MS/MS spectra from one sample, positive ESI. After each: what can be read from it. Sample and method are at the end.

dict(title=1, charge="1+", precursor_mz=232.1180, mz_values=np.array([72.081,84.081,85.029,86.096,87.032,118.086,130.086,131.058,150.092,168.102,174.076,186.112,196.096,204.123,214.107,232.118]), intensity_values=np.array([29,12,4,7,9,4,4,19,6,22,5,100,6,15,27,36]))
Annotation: The ion is C10H18NO5+. Likely class: Carboxylic acids and derivatives. Confidence 1.00. Observed at 22 s.
Fragment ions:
232.118 C10H18NO5+ (precursor)
214.107 C10H16NO4+ (H2O lost)
204.123 C9H18NO4+ (CO lost)
196.096 C10H14NO3+ (2 H2O lost)
186.112 C9H16NO3+ (CH2O2 lost)
174.076 C7H12NO4+ (C3H6O lost)
168.102 C9H14NO2+ (CH2O2 + H2O lost)
150.092 C9H12NO+ (CH6O4 lost)
130.086 C6H12NO2+ (C4H6O3 lost)
118.086 C5H12NO2+ (C5H6O3 lost)
86.096 C5H12N+ (C5H6O5 lost)
85.029 C4H5O2+ (C6H13NO3 lost)
84.081 C5H10N+ (C5H8O5 lost)
72.081 C4H10N+ (C6H8O5 lost)

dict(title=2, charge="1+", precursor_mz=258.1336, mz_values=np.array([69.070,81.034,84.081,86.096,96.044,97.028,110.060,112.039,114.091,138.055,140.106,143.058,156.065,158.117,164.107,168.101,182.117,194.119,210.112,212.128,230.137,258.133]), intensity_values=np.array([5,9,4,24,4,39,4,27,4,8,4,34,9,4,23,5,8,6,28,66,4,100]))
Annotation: The ion is C12H20NO5+. Likely class: Carboxylic acids and derivatives. Confidence 0.99. Observed at 24 s.
Fragment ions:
258.133 C12H20NO5+ (precursor)
212.128 C11H18NO3+ (CH2O2 lost)
210.112 C11H16NO3+ (CH4O2 lost)
182.117 C10H16NO2+ (C2H4O3 lost)
168.101 C9H14NO2+ (C3H6O3 lost)
164.107 C10H14NO+ (C2H6O4 lost)
158.117 C8H16NO2+ (C4H4O3 lost)
156.065 C7H10NO3+ (C5H10O2 lost)
140.106 C8H14NO+ (C4H6O4 lost)
138.055 C7H8NO2+ (C5H12O3 lost)
114.091 C6H12NO+ (C6H8O4 lost)
112.039 C5H6NO2+ (C7H14O3 lost)
110.060 C6H8NO+ (C6H12O4 lost)
97.028 C5H5O2+ (C7H15NO3 lost)
96.044 C5H6NO+ (C7H14O4 lost)
86.096 C5H12N+ (C7H8O5 lost)
84.081 C5H10N+ (C7H10O5 lost)
81.034 C5H5O+ (C7H15NO4 lost)
69.070 C5H9+ (C7H11NO5 lost)

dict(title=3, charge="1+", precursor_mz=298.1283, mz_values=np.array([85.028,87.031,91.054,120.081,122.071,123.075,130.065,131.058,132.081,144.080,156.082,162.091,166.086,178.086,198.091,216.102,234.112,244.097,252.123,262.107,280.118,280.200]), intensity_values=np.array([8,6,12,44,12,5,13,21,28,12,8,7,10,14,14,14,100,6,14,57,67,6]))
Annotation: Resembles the [M+H]+ spectrum of a known compound (O=CC(NC(Cc1ccccc1)C(=O)O)C(O)C(O)C(O)CO, m/z 328.1391); the precursor differs by -CH2O. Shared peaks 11, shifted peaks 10. That gives C14H19NO6 ([M+H]+). The scaffold is a hypothesis. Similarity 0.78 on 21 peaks. Observed at 32 s.
Fragment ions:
280.118 C14H18NO5+ (H2O lost)
262.107 C14H16NO4+ (2 H2O lost)
252.123 C13H18NO4+ (CH2O2 lost)
244.097 C14H14NO3+ (3 H2O lost)
234.112 C13H16NO3+ (CH2O2 + H2O lost)
216.102 C13H14NO2+ (CH6O4 lost)
198.091 C13H12NO+ (CH8O5 lost)
178.086 C10H12NO2+ (C4H8O4 lost)
166.086 C9H12NO2+ (C5H8O4 lost)
162.091 C10H12NO+ (C4H8O5 lost)
156.082 C11H10N+ (C3H10O6 lost)
144.080 C10H10N+ (C4H10O6 lost)
132.081 C9H10N+ (C5H10O6 lost)
130.065 C9H8N+ (C5H12O6 lost)
120.081 C8H10N+ (C6H10O6 lost)
91.054 C7H7+
85.028 C4H5O2+

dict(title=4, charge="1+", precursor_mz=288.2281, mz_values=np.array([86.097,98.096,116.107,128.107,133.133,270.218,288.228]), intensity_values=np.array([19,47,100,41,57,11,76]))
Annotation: Ion C14H30N3O3+, likely [M+H]+ of C14H29N3O3; structure open. Likely class: Carboxylic acids and derivatives. Confidence 0.95. Observed at 43 s.
Fragment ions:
288.228 C14H30N3O3+ (precursor)
270.218 C14H28N3O2+ (H2O lost)
133.133 C6H17N2O+ (C8H13NO2 lost)
128.107 C7H14NO+ (C7H16N2O2 lost)
116.107 C6H14NO+ (C8H16N2O2 lost)
98.096 C6H12N+ (C8H18N2O3 lost)
86.097 C5H12N+

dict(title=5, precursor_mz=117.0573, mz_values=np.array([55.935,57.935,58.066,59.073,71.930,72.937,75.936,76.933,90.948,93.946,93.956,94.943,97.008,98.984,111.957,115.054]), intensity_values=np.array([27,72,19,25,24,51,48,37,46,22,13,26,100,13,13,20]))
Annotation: Unassigned. Observed at 55 s.

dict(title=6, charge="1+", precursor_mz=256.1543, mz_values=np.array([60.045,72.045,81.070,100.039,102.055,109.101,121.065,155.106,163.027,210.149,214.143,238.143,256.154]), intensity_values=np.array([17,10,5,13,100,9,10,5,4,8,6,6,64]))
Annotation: The ion is C13H22NO4+. Likely class: Carboxylic acids and derivatives. Confidence 1.00. Observed at 59 s.
Fragment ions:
256.154 C13H22NO4+ (precursor)
238.143 C13H20NO3+ (H2O lost)
214.143 C11H20NO3+ (C2H2O lost)
210.149 C12H20NO2+ (CH2O2 lost)
155.106 C9H15O2+ (C4H7NO2 lost)
121.065 C8H9O+ (C5H13NO3 lost)
109.101 C8H13+ (C5H9NO4 lost)
102.055 C4H8NO2+ (C9H14O2 lost)
100.039 C4H6NO2+ (C9H16O2 lost)
81.070 C6H9+ (C7H13NO4 lost)
72.045 C3H6NO+ (C10H16O3 lost)
60.045 C2H6NO+ (C11H16O3 lost)

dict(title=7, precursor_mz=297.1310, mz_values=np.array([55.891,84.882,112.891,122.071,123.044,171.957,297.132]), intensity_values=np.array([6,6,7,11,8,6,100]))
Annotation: Unknown. Observed at 71 s.

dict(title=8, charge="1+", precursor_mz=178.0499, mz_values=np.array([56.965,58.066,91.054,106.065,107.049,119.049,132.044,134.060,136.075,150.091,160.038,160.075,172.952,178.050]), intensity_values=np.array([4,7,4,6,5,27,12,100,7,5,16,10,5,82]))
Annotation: Ion C9H8NO3+, likely [M+H]+ of C9H7NO3; structure open. Likely class: Indoles and derivatives. Confidence 0.90. Observed at 72 s.
Fragment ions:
178.050 C9H8NO3+ (precursor)
134.060 C8H8NO+ (CO2 lost)
132.044 C8H6NO+ (CH2O2 lost)
119.049 C8H7O+ (CHNO2 lost)
107.049 C7H7O+ (C2HNO2 lost)
106.065 C7H8N+ (C2O3 lost)
91.054 C7H7+ (C2HNO3 lost)

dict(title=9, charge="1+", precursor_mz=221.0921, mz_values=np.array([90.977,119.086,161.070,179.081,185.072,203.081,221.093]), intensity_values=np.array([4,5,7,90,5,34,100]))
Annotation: Ion C11H13N2O3+, likely [M+H]+ of C11H12N2O3; structure open. Confidence 0.91. Observed at 88 s.
Fragment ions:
221.093 C11H13N2O3+ (precursor)
203.081 C11H11N2O2+ (H2O lost)
185.072 C11H9N2O+ (2 H2O lost)
179.081 C9H11N2O2+ (C2H2O lost)
161.070 C9H9N2O+ (C2H4O2 lost)
119.086 C9H11+ (C2H2N2O3 lost)
Candidates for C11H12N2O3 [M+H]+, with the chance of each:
N-(5-hydroxy-2-oxo-3,4-dihydro-1H-quinolin-8-yl)acetamide, CC(=O)Nc1ccc(O)c2c1NC(=O)CC2: 0.13
other: 0.87

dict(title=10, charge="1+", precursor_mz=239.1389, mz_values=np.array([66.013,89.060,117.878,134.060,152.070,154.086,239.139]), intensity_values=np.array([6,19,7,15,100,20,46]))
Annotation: Ion C12H19N2O3+, likely [M+H]+ of C12H18N2O3; structure open. Likely class: Pyridines and derivatives. Confidence 0.94. Observed at 90 s.
Fragment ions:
239.139 C12H19N2O3+ (precursor)
154.086 C8H12NO2+ (C4H7NO lost)
152.070 C8H10NO2+ (C4H9NO lost)
134.060 C8H8NO+ (C4H11NO2 lost)
Candidates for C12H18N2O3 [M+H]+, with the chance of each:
CCCC(=O)NCc1c(CO)cnc(C)c1O (in silico): 0.07
Cc1ncc(CO)c(CNC(=O)C(C)C)c1O: 0.05
other: 0.88

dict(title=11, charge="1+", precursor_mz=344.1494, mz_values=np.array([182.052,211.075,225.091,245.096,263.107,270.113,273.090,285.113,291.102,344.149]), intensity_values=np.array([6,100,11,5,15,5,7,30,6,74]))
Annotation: Tentative composition C19H22NO5+. Confidence 0.84. Observed at 103 s.
Fragment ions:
344.149 C19H22NO5+ (precursor)
291.102 C19H15O3+ (2 H2O + NH3 lost)
285.113 C17H17O4+ (C2H5NO lost)
273.090 C19H13O2+ (H9NO3 lost)
270.113 C16H16NO3+ (C3H6O2 lost)
263.107 C18H15O2+ (CH7NO3 lost)
245.096 C18H13O+ (CH9NO4 lost)
225.091 C15H13O2+ (C4H9NO3 lost)
211.075 C14H11O2+ (C5H11NO3 lost)

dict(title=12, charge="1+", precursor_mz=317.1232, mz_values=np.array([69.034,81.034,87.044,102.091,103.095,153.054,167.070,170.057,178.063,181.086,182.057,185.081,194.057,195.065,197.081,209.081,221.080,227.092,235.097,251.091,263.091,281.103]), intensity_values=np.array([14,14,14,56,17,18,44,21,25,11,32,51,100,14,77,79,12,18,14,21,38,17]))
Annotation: Ion C14H21O8+, likely [M+H]+ of C14H20O8; structure open. Confidence 0.96. Observed at 129 s.
Fragment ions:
281.103 C14H17O6+ (2 H2O lost)
263.091 C14H15O5+ (3 H2O lost)
251.091 C13H15O5+ (CH6O3 lost)
235.097 C13H15O4+ (CH6O4 lost)
227.092 C11H15O5+ (C3H6O3 lost)
221.080 C12H13O4+ (C2H8O4 lost)
209.081 C11H13O4+ (C3H8O4 lost)
197.081 C10H13O4+ (C4H8O4 lost)
195.065 C10H11O4+ (C4H10O4 lost)
194.057 C10H10O4+•
185.081 C9H13O4+ (C5H8O4 lost)
182.057 C9H10O4+•
181.086 C10H13O3+ (C4H8O5 lost)
178.063 C10H10O3+•
170.057 C8H10O4+•
167.070 C9H11O3+ (C5H10O5 lost)
153.054 C8H9O3+ (C6H12O5 lost)
87.044 C4H7O2+
81.034 C5H5O+
69.034 C4H5O+

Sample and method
Source given for the study: environmental samples
MS platform: Q Exactive
Study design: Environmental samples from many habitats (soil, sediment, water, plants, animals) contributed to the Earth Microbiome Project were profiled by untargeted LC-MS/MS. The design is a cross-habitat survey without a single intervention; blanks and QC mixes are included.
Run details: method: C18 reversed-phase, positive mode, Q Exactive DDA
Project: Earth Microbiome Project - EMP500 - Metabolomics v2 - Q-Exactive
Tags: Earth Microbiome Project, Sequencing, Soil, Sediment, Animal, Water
